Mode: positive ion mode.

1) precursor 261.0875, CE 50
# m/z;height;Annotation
70.0654;1;C4H8N+ (C4H10NNaO4S lost)
84.0807;3;C5H10N+ (C3H8NNaO4S lost)
100.0756;3;C5H10NO+ (C3H8NNaO3S lost)
112.0992;1;
128.0941;1;
131.1180;1;C6H15N2O+ from *N1CCN(CCO)CC1
143.1176;1;C7H15N2O+ from *CN1CCN(CCO)CC1
157.1335;9;C8H17N2O+ from *CCN1CCN(CCO)CC1
174.0194;2;C4H9NNaO3S+ (C4H9NO lost)
261.0878;100;C8H18N2NaO4S+ precursor
Interpretation: Best structure, with high confidence: 4-(2-Hydroxyethyl)-1-piperazineethanesulfonic acid, O=S(=O)(O)CCN1CCN(CCO)CC1 (C8H18N2O4S, [M+Na]+). RT = 579 s.
Chance of each structure for C8H18N2O4S [M+Na]+: 4-(2-Hydroxyethyl)-1-piperazineethanesulfonic acid, O=S(=O)(O)CCN1CCN(CCO)CC1, p=0.98; none of these, p=0.02

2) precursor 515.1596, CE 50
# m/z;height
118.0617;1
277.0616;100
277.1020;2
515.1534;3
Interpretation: The ion is C16H36KN4O8S2+. Another ion of the same compound would help confirm this. RT = 579 s

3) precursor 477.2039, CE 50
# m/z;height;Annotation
70.0650;3;
84.0805;2;
88.0755;7;C4H10NO+
99.0913;1;
112.0993;3;
128.0944;2;
131.1178;12;C6H15N2O+
143.1176;1;
152.0373;4;
192.0558;1;
239.1058;100;
Interpretation: The ion is C16H37N4O8S2+. RT = 580 s

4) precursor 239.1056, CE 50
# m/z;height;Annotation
56.0494;2;
70.0651;13;C4H8N+ (C4H11NO4S lost)
84.0806;7;C5H10N+ (C3H9NO4S lost)
88.0756;17;C4H10NO+ (C4H9NO3S lost)
97.0758;3;C5H9N2+ (C3H10O4S lost)
99.0916;4;C5H11N2+ (C3H8O4S lost)
100.0757;2;C5H10NO+ (C3H9NO3S lost)
112.0994;7;
128.0944;5;
131.1178;30;C6H15N2O+ (C2H4O3S lost)
143.1177;3;C7H15N2O+ (CH4O3S lost)
152.0374;11;C4H10NO3S+ (C4H9NO lost)
192.0564;3;
239.1059;100;C8H19N2O4S+ precursor
Interpretation: [M+H]+ of 4-(2-Hydroxyethyl)-1-piperazineethanesulfonic acid (C8H18N2O4S); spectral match. O=S(=O)([O-])CCN1CC[NH+](CCO)CC1. RT = 581 s

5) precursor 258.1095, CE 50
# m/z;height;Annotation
55.0579;6;
55.0759;7;
60.0809;11;C3H10N+ (C5H11O6P lost)
81.0713;7;
86.0966;28;C5H12N+ (C3H9O6P lost)
104.1069;100;C5H14NO+ (C3H7O5P lost)
125.0003;27;C2H6O4P+ (C6H15NO2 lost)
165.9165;6;
184.0735;17;C5H15NO4P+ (C3H6O2 lost)
248.8071;7;
258.1104;9;C8H21NO6P+ precursor
Interpretation: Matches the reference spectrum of Glycero-3-phosphocholine. Formula C8H21NO6P, ion [M]+, structure C(O)C(O)COP(=O)(O)OCC[N+](C)(C)C. RT = 587 s

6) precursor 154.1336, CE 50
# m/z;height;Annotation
60.0807;20;C3H10N+ (C5H6N2 lost)
68.0494;5;C4H6N+ (C4H10N2 lost)
95.0603;100;C5H7N2+ (C3H9N lost)
102.0502;1;
154.1338;60;C8H16N3+ precursor
Interpretation: The ion is C8H16N3+. May be an in-source fragment. RT = 596 s

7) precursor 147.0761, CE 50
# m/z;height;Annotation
41.0386;1;
56.0494;3;C3H6N+ (C2H5NO3 lost)
84.0443;100;C4H6NO+ (CH5NO2 lost)
85.0284;1;C4H5O2+ (CH6N2O lost)
101.0708;5;C4H9N2O+ (CH2O2 lost)
102.0549;3;C4H8NO2+ (CH3NO lost)
130.0498;55;C5H8NO3+ (NH3 lost)
147.0764;7;C5H11N2O3+ precursor
Interpretation: Neutral formula C5H10N2O3 ([M+H]+); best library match Glutamine, SMILES N=C(O)CCC(N)C(=O)O. RT = 600 s

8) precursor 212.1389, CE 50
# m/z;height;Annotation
56.0494;5;C3H6N+ (C7H12N2O2 lost)
58.0652;10;C3H8N+ (C7H10N2O2 lost)
60.0807;38;C3H10N+ (C7H8N2O2 lost)
65.0894;4;
68.0497;7;C4H6N+ (C6H12N2O2 lost)
83.0602;6;C4H7N2+ (C6H11NO2 lost)
99.0549;11;C4H7N2O+ (C6H11NO lost)
103.1120;5;C6H15O+ (C4H3N3O lost)
109.0756;22;C6H9N2+ (C4H9NO2 lost)
111.0552;100;C5H7N2O+ (C5H11NO lost)
125.0704;22;C6H9N2O+ (C4H9NO lost)
135.0556;21;C7H7N2O+ (C3H11NO lost)
153.0658;98;C7H9N2O2+ (C3H9N lost)
212.1389;9;C10H18N3O2+ precursor
Interpretation: The ion is C10H18N3O2+. RT = 600 s

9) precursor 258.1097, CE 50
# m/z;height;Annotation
60.0807;10;C3H10N+ (C5H11O6P lost)
71.0728;3;
86.0963;24;C5H12N+ (C3H9O6P lost)
98.9842;4;H4O4P+ (C8H17NO2 lost)
104.1069;100;C5H14NO+ (C3H7O5P lost)
124.9997;33;C2H6O4P+ (C6H15NO2 lost)
184.0731;15;C5H15NO4P+ (C3H6O2 lost)
258.1101;10;C8H21NO6P+ precursor
Interpretation: Level 2: Glycero-3-phosphocholine | C8H20NO6P | [M+H]+ | C[N+](C)(C)CCOP(=O)([O-])OCC(O)CO. RT = 614 s

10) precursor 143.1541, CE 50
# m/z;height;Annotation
55.0545;15;C4H7+ (C4H12N2 lost)
67.0413;14;
72.0810;57;C4H10N+ (C4H9N lost)
100.1120;100;C6H14N+ (C2H5N lost)
121.0492;14;
Interpretation: The ion is C8H19N2+. RT = 621 s

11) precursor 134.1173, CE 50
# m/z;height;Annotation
56.9150;17;
72.0809;100;C4H10N+ (C2H6O2 lost)
84.8727;20;
86.9065;20;
96.0281;23;
Interpretation: Likely formula C6H15NO2 ([M+H]+, ion C6H16NO2+). RT = 625 s

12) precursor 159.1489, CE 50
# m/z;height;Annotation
44.0495;47;C2H6N+ (C6H13NO lost)
45.9671;36;
59.0038;43;
72.0808;100;C4H10N+ (C4H9NO lost)
131.1187;42;C6H15N2O+ (C2H4 lost)
Interpretation: The ion is C8H19N2O+. RT = 634 s

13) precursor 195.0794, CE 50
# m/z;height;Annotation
44.0494;7;C2H6N+ (C4H9NO3S lost)
45.0334;17;C2H5O+ (C4H10N2O2S lost)
49.9557;3;
58.0650;3;C3H8N+ (C3H7NO3S lost)
70.0650;9;C4H8N+ (C2H7NO3S lost)
87.0915;18;C4H11N2+ (C2H4O3S lost)
89.0595;8;C4H9O2+ (C2H6N2OS lost)
89.8937;3;
99.0916;17;C5H11N2+ (CH4O3S lost)
152.0372;17;C4H10NO3S+ (C2H5N lost)
195.0793;100;C6H15N2O3S+ precursor
Interpretation: The ion is C6H15N2O3S+. RT = 643 s

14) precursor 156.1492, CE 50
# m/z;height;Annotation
40.9271;23;
44.0497;26;C2H6N+ (C6H12N2 lost)
80.0931;24;
96.0813;26;C6H10N+ (C2H8N2 lost)
99.0875;21;
113.1076;100;C6H13N2+ (C2H5N lost)
Interpretation: Likely formula C8H17N3 ([M+H]+, ion C8H18N3+). RT = 646 s

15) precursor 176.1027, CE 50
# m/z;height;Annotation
43.9093;8;
70.0651;100;C4H8N+ (C2H6N2O3 lost)
113.0707;61;C5H9N2O+ (CH5NO2 lost)
114.0550;11;C5H8NO2+ (CH6N2O lost)
139.9243;6;
159.0766;62;C6H11N2O3+ (NH3 lost)
159.2085;7;
Interpretation: Best structure, with high confidence: Citrulline, NC(=O)NCCCC(N)C(=O)O (C6H13N3O3, [M+H]+). Likely class: Carboxylic acids and derivatives. RT = 650 s.
Chance of each structure for C6H13N3O3 [M+H]+: Citrulline, NC(=O)NCCCC(N)C(=O)O, p=0.94; none of these, p=0.06

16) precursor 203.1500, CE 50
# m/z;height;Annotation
46.0651;42;C2H8N+ (C6H11N3O2 lost)
70.0650;100;C4H8N+ (C4H11N3O2 lost)
71.0493;5;C4H7O+ (C4H12N4O lost)
71.0602;27;C3H7N2+ (C5H12N2O2 lost)
72.0807;5;C4H10N+ (C4H9N3O2 lost)
88.0868;34;C3H10N3+ (C5H9NO2 lost)
116.0704;31;C5H10NO2+ (C3H9N3 lost)
158.0925;5;C6H12N3O2+ (C2H7N lost)
158.1289;23;C7H16N3O+ (CH3NO lost)
203.1502;61;C8H19N4O2+ precursor
Interpretation: Likely formula C8H18N4O2 ([M+H]+, ion C8H19N4O2+). Likely class: Carboxylic acids and derivatives. RT = 655 s

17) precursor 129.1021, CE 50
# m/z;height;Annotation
73.0214;11;
83.0608;10;C4H7N2+ (C2H6O lost)
84.0444;59;C4H6NO+ (C2H7N lost)
84.9346;11;
112.0998;60;
112.1120;19;
124.0049;10;
129.1023;100;C6H13N2O+ precursor
Interpretation: The ion is C6H13N2O+. May be an in-source fragment. RT = 658 s

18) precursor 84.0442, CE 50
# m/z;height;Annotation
41.0385;10;C3H5+ (HNCO lost)
42.0338;3;C2H4N+ (C2H2O lost)
43.0309;1;
56.0494;38;C3H6N+ (CO lost)
84.0443;100;C4H6NO+ precursor
Interpretation: The ion is C4H6NO+. May be an in-source fragment. RT = 660 s

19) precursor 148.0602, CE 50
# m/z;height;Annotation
41.0385;1;
56.0494;6;C3H6N+ (C2H4O4 lost)
84.0443;100;C4H6NO+ (CH2O2 + H2O lost)
85.0282;2;C4H5O2+ (CH5NO2 lost)
102.0548;22;C4H8NO2+ (CH2O2 lost)
130.0498;19;C5H8NO3+ (H2O lost)
148.0604;7;C5H10NO4+ precursor
Interpretation: Neutral formula C5H9NO4 ([M+H]+); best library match glutamic acid, SMILES O=C(O)C(N)CCC(=O)O. RT = 661 s

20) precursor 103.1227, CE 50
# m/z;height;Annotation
58.0651;67;C3H8N+ (C2H7N lost)
76.0319;19;
86.0963;100;C5H12N+ (NH3 lost)
98.8837;18;
103.1228;32;C5H15N2+ precursor
Interpretation: Likely formula C5H14N2 ([M+H]+, ion C5H15N2+). RT = 665 s.
Chance of each structure for C5H14N2 [M+H]+: Dimethylaminopropylamine, CN(C)CCCN, p=0.35; Cadaverine, NCCCCCN, p=0.04; none of these, p=0.61

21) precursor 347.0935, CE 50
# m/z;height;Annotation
56.0494;4;C3H6N+
70.0649;7;C4H8N+
84.0807;13;C5H10N+
97.0759;8;C5H9N2+
99.0921;2;C5H11N2+
112.0995;21;
120.0108;3;C3H6NO2S+
152.0377;3;C4H10NO3S+ (C6H13NO4S lost)
164.0366;5;C5H10NO3S+ (C5H13NO4S lost)
192.0560;5;
196.0633;6;C6H14NO4S+ (C4H9NO3S lost)
221.0952;8;C8H17N2O3S+ (C2H6O4S lost)
239.1066;11;C8H19N2O4S+ (C2H4O3S lost)
347.0936;100;C10H23N2O7S2+ precursor
Interpretation: Likely formula C10H22N2O7S2 ([M+H]+, ion C10H23N2O7S2+). RT = 678 s.
Chance of each structure for C10H22N2O7S2 [M+H]+: O=S(=O)(O)CCOCCN1CCN(CCS(=O)(=O)O)CC1 (in silico), p=0.21; O=S(=O)(O)CCOS(=O)(=O)CCN1CCN(CCO)CC1, p=0.05; none of these, p=0.74

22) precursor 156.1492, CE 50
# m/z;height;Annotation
49.0616;7;
58.0648;8;C3H8N+ (C5H10N2 lost)
69.0923;8;
70.0733;8;
72.0807;100;C4H10N+ (C4H8N2 lost)
85.0759;79;C4H9N2+ (C4H9N lost)
113.1074;17;C6H13N2+ (C2H5N lost)
156.1500;25;C8H18N3+ precursor
Interpretation: Likely formula C8H17N3 ([M+H]+, ion C8H18N3+). RT = 691 s

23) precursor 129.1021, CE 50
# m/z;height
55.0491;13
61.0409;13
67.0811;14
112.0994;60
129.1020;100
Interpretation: The ion is C6H13N2O+. RT = 695 s.
Chance of each structure for C6H12N2O [M+H]+: N-(3,4,5,6-tetrahydro-2H-azepin-7-yl)hydroxylamine, ONC1=NCCCCC1, p=0.10; none of these, p=0.90

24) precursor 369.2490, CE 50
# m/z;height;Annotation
58.0651;56;C3H8N+
70.0651;6;C4H8N+
84.0807;46;C5H10N+
98.0966;3;C6H12N+
116.1069;7;C6H14NO+
126.0914;3;C7H12NO+
128.1070;5;C7H14NO+
144.1014;4;C7H14NO2+
150.0913;2;
213.1237;2;
240.1710;2;
241.1546;26;C12H21N2O3+ (C6H12N2O lost)
324.1915;2;
369.2495;100;C18H33N4O4+ precursor
Interpretation: Best ion formula, uncertain: C18H33N4O4+. RT = 702 s

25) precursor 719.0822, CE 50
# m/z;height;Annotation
119.0109;22;
120.9662;64;
159.0278;72;
165.1554;25;
234.9969;36;
274.9051;28;CHNaO13P+
328.0483;23;
371.0377;100;
536.2041;22;
544.6747;23;
Interpretation: The ion is C20H26N8NaO16P2+. RT = 708 s

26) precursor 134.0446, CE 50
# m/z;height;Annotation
43.0178;13;C2H3O+ (C2H5NO3 lost)
46.0287;19;CH4NO+ (C3H4O3 lost)
70.0289;7;C3H4NO+ (CH2O2 + H2O lost)
71.9687;3;
72.0809;15;
74.0236;100;C2H4NO2+ (C2H4O2 lost)
88.0393;53;C3H6NO2+ (CH2O2 lost)
116.0346;7;C4H6NO3+ (H2O lost)
134.0446;4;C4H8NO4+ precursor
Interpretation: Aspartic acid, C4H7NO4, [M+H]+, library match (level 2). SMILES NC(CC(=O)O)C(=O)O. RT = 714 s

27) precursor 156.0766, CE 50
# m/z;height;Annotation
68.0495;1;C4H6N+ (C2H4N2O2 lost)
82.0524;3;
83.0603;11;C4H7N2+ from *Cc1cnc[nH]1
93.0446;7;C5H5N2+ (CH5NO2 lost)
95.0603;7;C5H7N2+ (CH3NO2 lost)
110.0712;100;C5H8N3+ histidine immonium
156.0766;17;C6H10N3O2+ precursor
Interpretation: Neutral formula C6H9N3O2 ([M+H]+); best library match histidine, SMILES C(=O)(O)C(N)Cc1cnc[nH]1. RT = 726 s

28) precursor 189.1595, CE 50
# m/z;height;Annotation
56.0495;1;C3H6N+ (C6H15NO2 lost)
60.0807;27;C3H10N+ protonated trimethylamine
67.0541;4;C5H7+ (C4H14N2O2 lost)
84.0807;100;C5H10N+ (C4H11NO2 lost)
85.0647;1;C5H9O+ (C4H12N2O lost)
130.0862;35;C6H12NO2+ (C3H9N lost)
144.1382;3;C8H18NO+ (CH3NO lost)
189.1597;21;C9H21N2O2+ precursor
Interpretation: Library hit: Nepsilon,nepsilon,nepsilon-trimethyllysine; C9H20N2O2; [M+H]+; C[N+](C)(C)CCCCC(N)C(=O)[O-]. RT = 728 s

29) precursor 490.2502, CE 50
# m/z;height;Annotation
84.0807;73;C5H10N+
86.0966;100;C5H12N+
111.9814;31;
114.0015;28;
129.1022;42;C6H13N2O+
130.0867;40;C6H12NO2+
260.1972;36;C12H26N3O3+
276.0804;28;
331.9095;27;
458.9350;29;
Interpretation: Likely formula C20H35N5O9 ([M+H]+, ion C20H36N5O9+). Likely class: Polypeptides. RT = 729 s.
Chance of each structure for C20H35N5O9 [M+H]+: CC(C)CC(NC(=O)C(CC(=O)O)NC(=O)C(N)CC(=O)O)C(=O)NC(CCCCN)C(=O)O (in silico), p=0.06; CCC(C)C(NC(=O)C(CC(=O)O)NC(=O)C(N)CC(=O)O)C(=O)NC(CCCCN)C(=O)O (in silico), p=0.04; none of these, p=0.90

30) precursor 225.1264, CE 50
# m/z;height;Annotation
58.0651;100;C3H8N+ (C5H13NO3S lost)
123.0097;5;
168.0688;72;C5H14NO3S+ (C3H7N lost)
225.1269;58;C8H21N2O3S+ precursor
Interpretation: The ion is C8H21N2O3S+. Likely class: Organic sulfonic acids and derivatives. RT = 736 s.
Chance of each structure for C8H21N2O3S [M]+: 3-aminopropyl-dimethyl-(3-sulfopropyl)azanium, C[N+](C)(CCCN)CCCS(=O)(=O)O, p=0.30; none of these, p=0.70

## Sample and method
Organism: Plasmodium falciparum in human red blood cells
Instrument: Thermo Orbitrap Exploris 240
This injection: health: infected; material: red blood cells; dose: 41 µM; time: 8 h; strain: PfD7-GFP; chromatography: HILIC; Atlantis Premier BEH Z-HILIC (100 x 2.1mm, 1.7um)
Dataset: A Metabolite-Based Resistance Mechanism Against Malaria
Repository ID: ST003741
